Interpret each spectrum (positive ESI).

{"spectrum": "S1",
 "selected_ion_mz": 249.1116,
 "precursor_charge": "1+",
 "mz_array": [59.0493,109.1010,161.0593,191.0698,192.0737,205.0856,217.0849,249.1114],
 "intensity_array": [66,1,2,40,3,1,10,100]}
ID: Ion formula C14H17O4+; adduct and structure open. Confidence 1.00. Observed at 4.1 min.
Peaks: 59.0493 C3H7O+; 191.0698 C11H11O3+; 217.0849 C13H13O3+; 249.1114 precursor

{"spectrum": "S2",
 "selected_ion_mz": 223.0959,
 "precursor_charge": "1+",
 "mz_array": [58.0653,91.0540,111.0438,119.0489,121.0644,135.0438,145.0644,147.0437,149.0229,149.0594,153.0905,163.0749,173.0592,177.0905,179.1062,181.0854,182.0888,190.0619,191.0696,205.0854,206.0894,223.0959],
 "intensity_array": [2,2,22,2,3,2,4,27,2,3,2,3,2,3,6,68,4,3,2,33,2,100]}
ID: Ion formula C12H15O4+; adduct and structure open. Confidence 1.00. Observed at 4.1 min.
Peaks: 111.0438 C6H7O2+; 121.0644 C8H9O+; 145.0644 C10H9O+; 147.0437 C9H7O2+; 163.0749 C10H11O2+; 177.0905 C11H13O2+; 179.1062 C11H15O2+; 181.0854 C10H13O3+; 205.0854 C12H13O3+; 223.0959 precursor

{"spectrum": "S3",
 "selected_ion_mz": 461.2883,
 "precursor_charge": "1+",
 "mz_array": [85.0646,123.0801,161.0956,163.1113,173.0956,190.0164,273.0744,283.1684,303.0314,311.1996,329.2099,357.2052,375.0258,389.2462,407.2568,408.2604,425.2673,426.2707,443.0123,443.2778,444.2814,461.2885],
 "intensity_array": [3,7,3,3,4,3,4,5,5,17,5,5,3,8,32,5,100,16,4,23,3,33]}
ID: Ion formula C27H41O6+; adduct and structure open. Confidence 0.98. Observed at 4.1 min.
Peaks: 123.0801 C8H11O+; 173.0956 C12H13O+; 283.1684 C19H23O2+; 311.1996 C21H27O2+; 329.2099 C21H29O3+; 357.2052 C22H29O4+; 389.2462 C27H33O2+; 407.2568 C27H35O3+; 425.2673 C27H37O4+; 443.2778 C27H39O5+; 461.2885 precursor

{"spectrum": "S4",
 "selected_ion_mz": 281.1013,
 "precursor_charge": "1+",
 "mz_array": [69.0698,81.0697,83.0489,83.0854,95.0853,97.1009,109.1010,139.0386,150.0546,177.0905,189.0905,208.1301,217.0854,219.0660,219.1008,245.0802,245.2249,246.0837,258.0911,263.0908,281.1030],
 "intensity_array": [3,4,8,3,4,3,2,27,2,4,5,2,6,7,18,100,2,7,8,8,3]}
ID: Ion C14H17O6+, likely [M+H]+ of C14H16O6; structure open. Confidence 0.94. Observed at 4.1 min.
Peaks: 83.0489 C5H7O+; 139.0386 C7H7O3+; 189.0905 C12H13O2+; 217.0854 C13H13O3+; 219.1008 C13H15O3+; 245.0802 C14H13O4+; 263.0908 C14H15O5+; 281.1030 precursor

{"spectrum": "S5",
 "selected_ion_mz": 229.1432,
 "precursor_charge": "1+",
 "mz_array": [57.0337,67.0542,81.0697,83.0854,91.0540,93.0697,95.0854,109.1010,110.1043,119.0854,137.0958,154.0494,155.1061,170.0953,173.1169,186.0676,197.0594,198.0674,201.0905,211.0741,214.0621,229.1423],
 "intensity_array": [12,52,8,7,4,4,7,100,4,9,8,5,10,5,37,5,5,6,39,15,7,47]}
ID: Ion C12H21O4+, likely [M+H]+ of C12H20O4; structure open. Confidence 0.92. Observed at 4.1 min.
Peaks: 57.0337 C3H5O+; 67.0542 C5H7+; 81.0697 C6H9+; 83.0854 C6H11+; 91.0540 C7H7+; 93.0697 C7H9+; 95.0854 C7H11+; 109.1010 C8H13+; 119.0854 C9H11+; 137.0958 C9H13O+; 155.1061 C9H15O2+; 173.1169 C9H17O3+; 229.1423 precursor

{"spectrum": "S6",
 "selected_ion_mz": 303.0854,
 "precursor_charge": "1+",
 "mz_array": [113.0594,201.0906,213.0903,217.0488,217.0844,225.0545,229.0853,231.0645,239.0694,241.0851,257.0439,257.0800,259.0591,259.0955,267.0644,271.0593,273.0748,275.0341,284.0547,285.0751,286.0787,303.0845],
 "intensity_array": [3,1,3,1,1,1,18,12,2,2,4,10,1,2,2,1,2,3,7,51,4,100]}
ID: Ion formula C16H15O6+; adduct and structure open. Confidence 1.00. Observed at 4.1 min.
Peaks: 113.0594 C6H9O2+; 213.0903 C14H13O2+; 229.0853 C14H13O3+; 231.0645 C13H11O4+; 241.0851 C15H13O3+; 257.0439 C14H9O5+; 257.0800 C15H13O4+; 259.0955 C15H15O4+; 285.0751 C16H13O5+; 303.0845 precursor

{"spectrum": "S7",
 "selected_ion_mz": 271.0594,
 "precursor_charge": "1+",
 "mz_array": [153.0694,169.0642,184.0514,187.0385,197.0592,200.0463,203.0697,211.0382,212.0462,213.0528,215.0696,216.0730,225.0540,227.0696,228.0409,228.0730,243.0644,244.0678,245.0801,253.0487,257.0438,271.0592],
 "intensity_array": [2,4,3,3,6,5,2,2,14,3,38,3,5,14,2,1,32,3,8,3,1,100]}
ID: Ion formula C15H11O5+; adduct and structure open. Confidence 1.00. Observed at 4.1 min.
Peaks: 153.0694 C12H9+; 169.0642 C12H9O+; 187.0385 C11H7O3+; 197.0592 C13H9O2+; 200.0463 C12H8O3+•; 211.0382 C13H7O3+; 212.0462 C13H8O3+•; 215.0696 C13H11O3+; 225.0540 C14H9O3+; 227.0696 C14H11O3+; 243.0644 C14H11O4+; 253.0487 C15H9O4+; 271.0592 precursor

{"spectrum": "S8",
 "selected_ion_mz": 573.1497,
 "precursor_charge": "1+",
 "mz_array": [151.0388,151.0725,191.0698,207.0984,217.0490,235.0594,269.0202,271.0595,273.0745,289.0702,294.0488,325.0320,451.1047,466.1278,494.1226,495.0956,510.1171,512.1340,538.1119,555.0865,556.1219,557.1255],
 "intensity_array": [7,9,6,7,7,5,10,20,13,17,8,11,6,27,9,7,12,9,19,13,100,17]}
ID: Ion C30H25N2O10+, likely [M+NH4]+ of C30H21NO10; structure open. Confidence 0.90. Observed at 4.1 min.
Peaks: 151.0388 C8H7O3+; 191.0698 C11H11O3+; 217.0490 C12H9O4+; 235.0594 C12H11O5+; 271.0595 C15H11O5+; 273.0745 C15H13O5+; 289.0702 C15H13O6+; 466.1278 C28H20NO6+; 494.1226 C29H20NO7+; 510.1171 C29H20NO8+; 512.1340 C29H22NO8+; 538.1119 C30H20NO9+; 556.1219 C30H22NO10+

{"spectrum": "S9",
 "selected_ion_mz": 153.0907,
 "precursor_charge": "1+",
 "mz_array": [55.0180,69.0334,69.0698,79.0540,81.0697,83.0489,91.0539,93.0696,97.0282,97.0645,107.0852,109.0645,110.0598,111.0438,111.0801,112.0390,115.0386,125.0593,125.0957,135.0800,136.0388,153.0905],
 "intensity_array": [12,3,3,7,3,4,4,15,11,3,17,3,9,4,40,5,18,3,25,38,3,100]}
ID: Ion formula C9H13O2+; adduct and structure open. Confidence 1.00. Observed at 4.1 min.
Peaks: 55.0180 C3H3O+; 69.0334 C4H5O+; 69.0698 C5H9+; 79.0540 C6H7+; 81.0697 C6H9+; 83.0489 C5H7O+; 91.0539 C7H7+; 93.0696 C7H9+; 97.0282 C5H5O2+; 97.0645 C6H9O+; 107.0852 C8H11+; 109.0645 C7H9O+; 111.0438 C6H7O2+; 111.0801 C7H11O+; 125.0593 C7H9O2+; 125.0957 C8H13O+; 135.0800 C9H11O+; 153.0905 precursor

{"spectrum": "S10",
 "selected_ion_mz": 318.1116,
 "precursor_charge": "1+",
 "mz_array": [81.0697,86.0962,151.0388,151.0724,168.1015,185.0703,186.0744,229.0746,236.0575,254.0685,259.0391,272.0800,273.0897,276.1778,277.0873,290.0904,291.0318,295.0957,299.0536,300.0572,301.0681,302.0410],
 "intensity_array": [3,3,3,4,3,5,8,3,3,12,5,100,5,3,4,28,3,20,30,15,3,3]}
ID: No annotation. Observed at 4.1 min.

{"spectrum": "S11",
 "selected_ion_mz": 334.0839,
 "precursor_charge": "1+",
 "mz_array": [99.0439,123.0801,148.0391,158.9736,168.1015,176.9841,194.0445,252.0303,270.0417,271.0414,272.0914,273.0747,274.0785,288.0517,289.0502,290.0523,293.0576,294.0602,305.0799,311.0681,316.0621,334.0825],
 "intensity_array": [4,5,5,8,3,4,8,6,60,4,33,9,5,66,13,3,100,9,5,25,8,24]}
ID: No confident match or formula. Observed at 4.1 min.

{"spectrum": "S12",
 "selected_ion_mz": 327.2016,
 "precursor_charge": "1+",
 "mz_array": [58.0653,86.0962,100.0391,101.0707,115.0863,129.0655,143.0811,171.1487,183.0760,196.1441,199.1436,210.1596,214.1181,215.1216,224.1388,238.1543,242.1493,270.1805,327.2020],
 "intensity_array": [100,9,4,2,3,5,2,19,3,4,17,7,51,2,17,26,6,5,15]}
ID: Ion C15H27N4O4+, likely [M+H]+ of C15H26N4O4; structure open. Confidence 0.99. Observed at 4.2 min.
Peaks: 58.0653 C3H8N+; 86.0962 C5H12N+; 129.0655 C5H9N2O2+; 171.1487 C9H19N2O+; 196.1441 C10H18N3O+; 199.1436 C10H19N2O2+; 210.1596 C11H20N3O+; 214.1181 C9H16N3O3+; 224.1388 C11H18N3O2+; 238.1543 C12H20N3O2+; 242.1493 C11H20N3O3+; 270.1805 C13H24N3O3+; 327.2020 precursor

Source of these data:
Organism or sample type: Alternaria
Instrument: Q Exactive
Study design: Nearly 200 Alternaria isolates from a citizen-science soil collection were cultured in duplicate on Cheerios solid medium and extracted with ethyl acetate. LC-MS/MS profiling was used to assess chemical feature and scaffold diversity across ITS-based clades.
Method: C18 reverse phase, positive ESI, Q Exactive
Material: fungal culture extract
Extract: ethyl acetate
Time: 3 weeks
Study: Chemical and Genetic Fungal Diversity
MassIVE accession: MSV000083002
